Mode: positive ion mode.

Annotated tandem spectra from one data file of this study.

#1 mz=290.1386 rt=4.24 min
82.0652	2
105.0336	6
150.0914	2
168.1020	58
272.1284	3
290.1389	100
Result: C16H19NO4, seen as [M+H]+. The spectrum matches Benzoylecgonine, CN1C2CCC1C(C(=O)O)C(OC(=O)c1ccccc1)C2 (MSI level 2).
Annotated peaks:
m/z 290.1389 C16H20NO4+ (precursor)
m/z 272.1284 C16H18NO3+ loss of H2O
m/z 168.1020 C9H14NO2+ (piece *C1CC2CCC(C1C(=O)O)N2C)
m/z 150.0914 C9H12NO+
m/z 105.0336 C7H5O+ benzoyl
m/z 82.0652 C5H8N+

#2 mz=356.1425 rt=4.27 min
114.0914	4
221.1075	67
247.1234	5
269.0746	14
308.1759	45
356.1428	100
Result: C19H22N3O2S+; most likely C19H21N3O2S as [M+H]+. No structure assigned.
Annotated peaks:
m/z 356.1428 C19H22N3O2S+ (precursor)
m/z 308.1759 C19H22N3O+ loss of OS
m/z 269.0746 C15H13N2OS+ loss of C4H9NO
m/z 247.1234 C17H15N2+
m/z 221.1075 C15H13N2+
m/z 114.0914 C6H12NO+
Candidates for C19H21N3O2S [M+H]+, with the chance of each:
O=S1c2ccccc2N=C(N2CCN(CCO)CC2)c2ccccc21 (in silico) 0.22
not listed 0.78

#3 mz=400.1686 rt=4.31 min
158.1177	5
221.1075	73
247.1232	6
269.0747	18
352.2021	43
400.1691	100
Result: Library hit: Quetiapine Sulfoxide; C21H25N3O3S; [M+H]+; [O-][S+]1c2ccccc2N=C(N2CCN(CCOCCO)CC2)c2ccccc21.
Annotated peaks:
m/z 400.1691 C21H26N3O3S+ (precursor)
m/z 352.2021 C21H26N3O2+ loss of OS
m/z 269.0747 C15H13N2OS+
m/z 247.1232 C17H15N2+
m/z 221.1075 C15H13N2+
m/z 158.1177 C8H16NO2+

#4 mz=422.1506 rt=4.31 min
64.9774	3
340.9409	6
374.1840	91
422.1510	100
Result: [M+Na]+ of C21H25N3O3S: Quetiapine Sulfoxide, [O-][S+]1c2ccccc2N=C(N2CCN(CCOCCO)CC2)c2ccccc21. Another ion of the same compound would help confirm this.
Annotated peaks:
m/z 422.1510 C21H25N3NaO3S+ (precursor)
m/z 374.1840 C21H25N3NaO2+ loss of OS

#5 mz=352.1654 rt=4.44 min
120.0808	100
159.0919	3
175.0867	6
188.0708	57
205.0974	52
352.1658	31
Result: Level 2: H-phe-trp-oh | C20H21N3O3 | [M+H]+ | NC(Cc1ccccc1)C(=O)NC(Cc1c[nH]c2ccccc12)C(=O)O.
Annotated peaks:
m/z 352.1658 C20H22N3O3+ (precursor)
m/z 205.0974 C11H13N2O2+ (piece *NC(Cc1c[nH]c2ccccc12)C(=O)O)
m/z 188.0708 C11H10NO2+ (piece *C(Cc1c[nH]c2ccccc12)C(=O)O)
m/z 175.0867 C10H11N2O+
m/z 159.0919 C10H11N2+ tryptophan immonium
m/z 120.0808 C8H10N+ phenylalanine immonium

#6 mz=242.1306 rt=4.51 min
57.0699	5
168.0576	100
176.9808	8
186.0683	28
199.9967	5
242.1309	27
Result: [M+H]+ of C13H20ClNO: threo-Dihydrobupropion, CC(NC(C)(C)C)C(O)c1cccc(Cl)c1.
Annotated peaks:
m/z 242.1309 C13H21ClNO+ (precursor)
m/z 186.0683 C9H13ClNO+ (piece *NC(C)C(O)c1cccc(Cl)c1)
m/z 168.0576 C9H11ClN+ loss of C4H10O
m/z 57.0699 C4H9+ (piece *C(C)(C)C)
Candidates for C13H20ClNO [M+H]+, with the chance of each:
threo-Dihydrobupropion, CC(NC(C)(C)C)C(O)c1cccc(Cl)c1 0.96
not listed 0.04

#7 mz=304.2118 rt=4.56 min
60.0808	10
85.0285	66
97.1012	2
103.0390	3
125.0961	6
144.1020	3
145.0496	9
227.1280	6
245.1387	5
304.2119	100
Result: acylcarnitine; CAR 8:0;O; C15H29NO5; [M+H]+.
Annotated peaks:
m/z 304.2119 C15H30NO5+ (precursor)
m/z 245.1387 C12H21O5+ loss of C3H9N
m/z 227.1280 C12H19O4+ loss of C3H11NO
m/z 145.0496 C6H9O4+
m/z 144.1020 C7H14NO2+
m/z 125.0961 C8H13O+
m/z 103.0390 C4H7O3+
m/z 85.0285 C4H5O2+
m/z 60.0808 C3H10N+

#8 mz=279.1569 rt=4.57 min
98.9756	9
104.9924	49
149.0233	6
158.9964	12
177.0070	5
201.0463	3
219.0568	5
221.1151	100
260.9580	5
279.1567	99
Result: Not annotated.

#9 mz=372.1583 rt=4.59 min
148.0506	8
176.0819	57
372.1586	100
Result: [M+H]+ of C19H22ClN5O: Trazodone, O=c1n(CCCN2CCN(c3cccc(Cl)c3)CC2)nc2ccccn12.
Annotated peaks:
m/z 372.1586 C19H23ClN5O+ (precursor)
m/z 176.0819 C9H10N3O+ (piece *CCCn1nc2ccccn2c1=O)
m/z 148.0506 C7H6N3O+ (piece *Cn1nc2ccccn2c1=O)
Candidates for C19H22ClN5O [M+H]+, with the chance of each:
Trazodone, O=c1n(CCCN2CCN(c3cccc(Cl)c3)CC2)nc2ccccn12 0.99
not listed 0.01

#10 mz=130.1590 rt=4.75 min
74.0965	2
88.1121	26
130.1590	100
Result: The ion is C8H20N+.
Annotated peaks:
m/z 130.1590 C8H20N+ (precursor)
m/z 88.1121 C5H14N+ loss of C3H6
m/z 74.0965 C4H12N+ loss of C4H8

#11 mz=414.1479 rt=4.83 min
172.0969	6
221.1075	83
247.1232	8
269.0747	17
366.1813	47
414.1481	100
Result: C21H24N3O4S+; most likely C21H23N3O4S as [M+H]+. No structure assigned. Likely class: Benzothiazepines.
Annotated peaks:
m/z 414.1481 C21H24N3O4S+ (precursor)
m/z 366.1813 C21H24N3O3+ loss of OS
m/z 269.0747 C15H13N2OS+
m/z 247.1232 C17H15N2+
m/z 221.1075 C15H13N2+
m/z 172.0969 C8H14NO3+
Candidates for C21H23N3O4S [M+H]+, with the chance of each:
O=C(O)COCCN1CCN(C2=Nc3ccccc3S(=O)c3ccccc32)CC1 (in silico) 0.20
not listed 0.80

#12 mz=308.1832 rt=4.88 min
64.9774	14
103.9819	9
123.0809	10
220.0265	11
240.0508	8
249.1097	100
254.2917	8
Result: The ion is C15H27NNaO4+. Another ion of the same compound would help confirm this.
Annotated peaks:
m/z 249.1097 C12H18NaO4+ loss of C3H9N
m/z 123.0809 C8H11O+

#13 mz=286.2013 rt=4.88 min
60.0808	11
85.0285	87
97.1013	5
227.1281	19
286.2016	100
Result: The ion is C15H28NO4+.
Annotated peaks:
m/z 286.2016 C15H28NO4+ (precursor)
m/z 227.1281 C12H19O4+ loss of C3H9N
m/z 97.1013 C7H13+
m/z 85.0285 C4H5O2+
m/z 60.0808 C3H10N+

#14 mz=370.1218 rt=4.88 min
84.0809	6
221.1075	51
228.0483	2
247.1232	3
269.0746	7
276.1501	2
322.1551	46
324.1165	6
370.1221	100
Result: C19H20N3O3S+; most likely C19H19N3O3S as [M+H]+. No structure assigned. Likely class: Benzothiazepines.
Annotated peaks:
m/z 370.1221 C19H20N3O3S+ (precursor)
m/z 324.1165 C18H18N3OS+ loss of CH2O2
m/z 322.1551 C19H20N3O2+ loss of OS
m/z 269.0746 C15H13N2OS+
m/z 247.1232 C17H15N2+
m/z 221.1075 C15H13N2+
m/z 84.0809 C5H10N+
Candidates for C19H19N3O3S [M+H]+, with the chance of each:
O=C(O)CN1CCN(C2=Nc3ccccc3S(=O)c3ccccc32)CC1 (in silico) 0.22
not listed 0.78

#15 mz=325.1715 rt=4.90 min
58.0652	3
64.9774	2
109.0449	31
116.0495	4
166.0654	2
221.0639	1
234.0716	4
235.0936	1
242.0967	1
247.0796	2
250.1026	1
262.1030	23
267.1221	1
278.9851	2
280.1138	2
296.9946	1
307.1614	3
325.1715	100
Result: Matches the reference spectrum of Citalopram. Formula C20H21FN2O, ion [M+H]+, structure CN(C)CCCC1(c2ccc(F)cc2)OCc2cc(C#N)ccc21.
Annotated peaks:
m/z 325.1715 C20H22FN2O+ (precursor)
m/z 307.1614 C20H20FN2+ loss of H2O
m/z 280.1138 C18H15FNO+ loss of C2H7N
m/z 262.1030 C18H13FN+ loss of C2H9NO
m/z 250.1026 C17H13FN+ loss of C3H9NO
m/z 116.0495 C8H6N+
m/z 109.0449 C7H6F+ fluorobenzyl
m/z 58.0652 C3H8N+ dimethyliminium

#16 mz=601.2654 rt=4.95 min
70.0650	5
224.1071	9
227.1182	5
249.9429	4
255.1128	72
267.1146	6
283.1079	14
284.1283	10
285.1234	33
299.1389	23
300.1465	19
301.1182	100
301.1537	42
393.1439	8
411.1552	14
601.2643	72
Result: C33H37N4O7+; most likely C33H36N4O7 as [M+H]+. No structure assigned.
Annotated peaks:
m/z 601.2643 C33H37N4O7+ (precursor)
m/z 411.1552 C22H23N2O6+
m/z 393.1439 C22H21N2O5+
m/z 301.1182 C16H17N2O4+
m/z 300.1465 C17H20N2O3+•
m/z 299.1389 C17H19N2O3+
m/z 285.1234 C16H17N2O3+
m/z 284.1283 C17H18NO3+
m/z 283.1079 C16H15N2O3+
m/z 255.1128 C15H15N2O2+
m/z 227.1182 C14H15N2O+
m/z 224.1071 C15H14NO+
m/z 70.0650 C4H8N+

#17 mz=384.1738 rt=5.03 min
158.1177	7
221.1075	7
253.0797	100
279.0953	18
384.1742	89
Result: Quetiapine, C21H25N3O2S, [M+H]+, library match (level 2). SMILES OCCOCCN1CCN(C2=Nc3ccccc3Sc3ccccc32)CC1.
Annotated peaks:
m/z 384.1742 C21H26N3O2S+ (precursor)
m/z 279.0953 C17H15N2S+
m/z 253.0797 C15H13N2S+
m/z 221.1075 C15H13N2+
m/z 158.1177 C8H16NO2+

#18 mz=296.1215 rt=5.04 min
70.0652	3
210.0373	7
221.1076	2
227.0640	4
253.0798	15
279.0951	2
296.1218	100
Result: [M+H]+ of C17H17N3S; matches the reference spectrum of c1ccc2c(c1)N=C(N1CCNCC1)c1ccccc1S2.
Annotated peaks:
m/z 296.1218 C17H18N3S+ (precursor)
m/z 279.0951 C17H15N2S+ loss of NH3
m/z 253.0798 C15H13N2S+ loss of C2H5N
m/z 227.0640 C13H11N2S+ loss of C4H7N
m/z 221.1076 C15H13N2+ loss of C2H5NS
m/z 210.0373 C13H8NS+ (piece *C1=Nc2ccccc2Sc2ccccc21)
m/z 70.0652 C4H8N+

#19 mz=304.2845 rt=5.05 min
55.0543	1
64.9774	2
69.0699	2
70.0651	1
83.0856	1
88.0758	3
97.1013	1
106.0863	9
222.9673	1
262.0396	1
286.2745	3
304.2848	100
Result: C17H38NO3+; most likely C17H37NO3 as [M+H]+. No structure assigned.
Annotated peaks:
m/z 304.2848 C17H38NO3+ (precursor)
m/z 286.2745 C17H36NO2+ loss of H2O
m/z 106.0863 C4H12NO2+
m/z 97.1013 C7H13+
m/z 88.0758 C4H10NO+
m/z 83.0856 C6H11+
m/z 70.0651 C4H8N+
m/z 69.0699 C5H9+
m/z 55.0543 C4H7+
Candidates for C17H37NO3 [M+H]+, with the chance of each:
CCCCCCCCCCCC(O)CN(CCO)CCO (in silico) 0.14
CCCCCCCCCC(O)CCCN(CCO)CCO (in silico) 0.03
not listed 0.83

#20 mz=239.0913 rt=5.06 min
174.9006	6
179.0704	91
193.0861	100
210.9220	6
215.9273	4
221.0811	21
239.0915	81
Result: C12H15O5+; most likely C12H14O5 as [M+H]+. No structure assigned.
Annotated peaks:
m/z 239.0915 C12H15O5+ (precursor)
m/z 221.0811 C12H13O4+ loss of H2O
m/z 193.0861 C11H13O3+ loss of CH2O2
m/z 179.0704 C10H11O3+ loss of C2H4O2
Candidates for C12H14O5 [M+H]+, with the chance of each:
3-carboxy-4-methyl-5-propylene-2-furanpropanoic acid, CC=Cc1oc(CCC(=O)O)c(C(=O)O)c1C 0.40
3,4-dimethyl-5-carboxyethyl-2-furanacrylic acid, Cc1c(C=CC(=O)O)oc(CCC(=O)O)c1C 0.05
not listed 0.55

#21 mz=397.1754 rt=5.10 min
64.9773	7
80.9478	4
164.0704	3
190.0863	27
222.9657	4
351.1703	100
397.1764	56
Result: Benazeprilat, O=C(O)CN1C(=O)C(NC(CCc2ccccc2)C(=O)O)CCc2ccccc21 or a close isomer (C22H24N2O5, [M+H]+). Likely class: Carboxylic acids and derivatives.
Annotated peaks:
m/z 397.1764 C22H25N2O5+ (precursor)
m/z 351.1703 C21H23N2O3+ loss of CH2O2
m/z 190.0863 C11H12NO2+
Candidates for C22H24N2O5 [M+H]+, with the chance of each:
Benazeprilat, O=C(O)CN1C(=O)C(NC(CCc2ccccc2)C(=O)O)CCc2ccccc21 0.96
not listed 0.04

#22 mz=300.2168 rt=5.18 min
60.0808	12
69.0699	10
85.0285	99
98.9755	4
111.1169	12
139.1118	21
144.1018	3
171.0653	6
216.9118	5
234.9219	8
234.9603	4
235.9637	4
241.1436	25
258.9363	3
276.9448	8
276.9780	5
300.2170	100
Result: [M+H]+ of CAR 9:1, C16H29NO4 (rule-based lipid annotation).
Annotated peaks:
m/z 300.2170 C16H30NO4+ (precursor)
m/z 241.1436 C13H21O4+ loss of C3H9N
m/z 171.0653 C8H11O4+
m/z 139.1118 C9H15O+
m/z 111.1169 C8H15+
m/z 85.0285 C4H5O2+
m/z 69.0699 C5H9+
m/z 60.0808 C3H10N+

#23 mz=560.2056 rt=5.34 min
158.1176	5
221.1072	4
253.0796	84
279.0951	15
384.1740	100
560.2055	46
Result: C27H34N3O8S+; most likely C27H33N3O8S as [M+H]+. No structure assigned.
Annotated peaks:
m/z 560.2055 C27H34N3O8S+ (precursor)
m/z 384.1740 C21H26N3O2S+
m/z 279.0951 C17H15N2S+
m/z 253.0796 C15H13N2S+
m/z 158.1176 C8H16NO2+
Candidates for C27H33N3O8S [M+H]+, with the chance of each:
O=C(O)C1OC(OCCOCCN2CCN(C3=Nc4ccccc4Sc4ccccc43)CC2)C(O)C(O)C1O (in silico) 0.22
O=COC1OC(OCCOCCN2CCN(C3=Nc4ccccc4Sc4ccccc43)CC2)C(O)C(O)C1O 0.03
not listed 0.75

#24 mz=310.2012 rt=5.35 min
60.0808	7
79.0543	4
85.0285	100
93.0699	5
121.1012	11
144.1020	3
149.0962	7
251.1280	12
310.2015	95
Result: Level 3: CAR 10:3 | C17H27NO4 | [M+H]+.
Annotated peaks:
m/z 310.2015 C17H28NO4+ (precursor)
m/z 251.1280 C14H19O4+ loss of C3H9N
m/z 149.0962 C10H13O+
m/z 121.1012 C9H13+
m/z 93.0699 C7H9+
m/z 85.0285 C4H5O2+
m/z 60.0808 C3H10N+

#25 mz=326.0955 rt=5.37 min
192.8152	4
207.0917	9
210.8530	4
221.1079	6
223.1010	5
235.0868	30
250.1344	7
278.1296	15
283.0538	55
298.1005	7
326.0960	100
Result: Ion formula probably C17H16N3O2S+.
Annotated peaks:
m/z 326.0960 C17H16N3O2S+ (precursor)
m/z 298.1005 C16H16N3OS+ loss of CO
m/z 283.0538 C15H11N2O2S+ loss of C2H5N
m/z 278.1296 C17H16N3O+ loss of OS
m/z 250.1344 C16H16N3+ loss of CO2S
m/z 235.0868 C15H11N2O+ loss of C2H5NOS
m/z 221.1079 C15H13N2+
m/z 207.0917 C14H11N2+

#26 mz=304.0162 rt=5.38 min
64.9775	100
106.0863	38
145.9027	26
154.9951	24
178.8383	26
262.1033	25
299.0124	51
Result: No annotation.

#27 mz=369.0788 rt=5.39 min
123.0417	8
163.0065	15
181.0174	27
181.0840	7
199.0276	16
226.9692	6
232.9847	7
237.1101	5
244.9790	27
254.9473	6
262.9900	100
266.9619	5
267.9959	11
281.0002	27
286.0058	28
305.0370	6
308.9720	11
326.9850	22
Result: Unknown.

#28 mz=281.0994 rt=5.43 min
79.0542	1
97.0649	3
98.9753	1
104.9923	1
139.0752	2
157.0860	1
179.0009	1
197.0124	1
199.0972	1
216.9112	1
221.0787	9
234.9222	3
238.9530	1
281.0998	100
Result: C12H18NaO6+; most likely C12H18O6 as [M+Na]+. No structure assigned.
Annotated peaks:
m/z 281.0998 C12H18NaO6+ (precursor)
m/z 221.0787 C10H14NaO4+ loss of C2H4O2
m/z 199.0972 C10H15O4+ loss of C2H3NaO2
m/z 157.0860 C8H13O3+
m/z 139.0752 C8H11O2+
m/z 97.0649 C6H9O+
m/z 79.0542 C6H7+
Candidates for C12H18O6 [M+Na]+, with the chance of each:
(2,3-diacetyloxycyclohexyl) acetate, CC(=O)OC1CCCC(OC(C)=O)C1OC(C)=O 0.12
[(2R,3S)-2,3-diacetyloxyhex-5-enyl] acetate, C=CCC(OC(C)=O)C(COC(C)=O)OC(C)=O 0.10
(3,4-diacetyloxycyclohexyl) acetate, CC(=O)OC1CCC(OC(C)=O)C(OC(C)=O)C1 0.06
[(2S,4S)-2,4-diacetyloxyhex-5-enyl] acetate, C=CC(CC(COC(C)=O)OC(C)=O)OC(C)=O 0.03
not listed 0.69

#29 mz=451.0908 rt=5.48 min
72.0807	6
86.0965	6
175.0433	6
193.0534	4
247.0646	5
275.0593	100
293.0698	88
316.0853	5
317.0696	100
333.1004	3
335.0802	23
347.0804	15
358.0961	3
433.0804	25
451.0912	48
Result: Formula only (level 4): ion C17H14F3N8O2S+; adduct uncertain.
Annotated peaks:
m/z 451.0912 C17H14F3N8O2S+ (precursor)
m/z 433.0804 C17H12F3N8OS+ loss of H2O
m/z 335.0802 C15H8FN8O+
m/z 247.0646 C11H11N4OS+
m/z 72.0807 C4H10N+
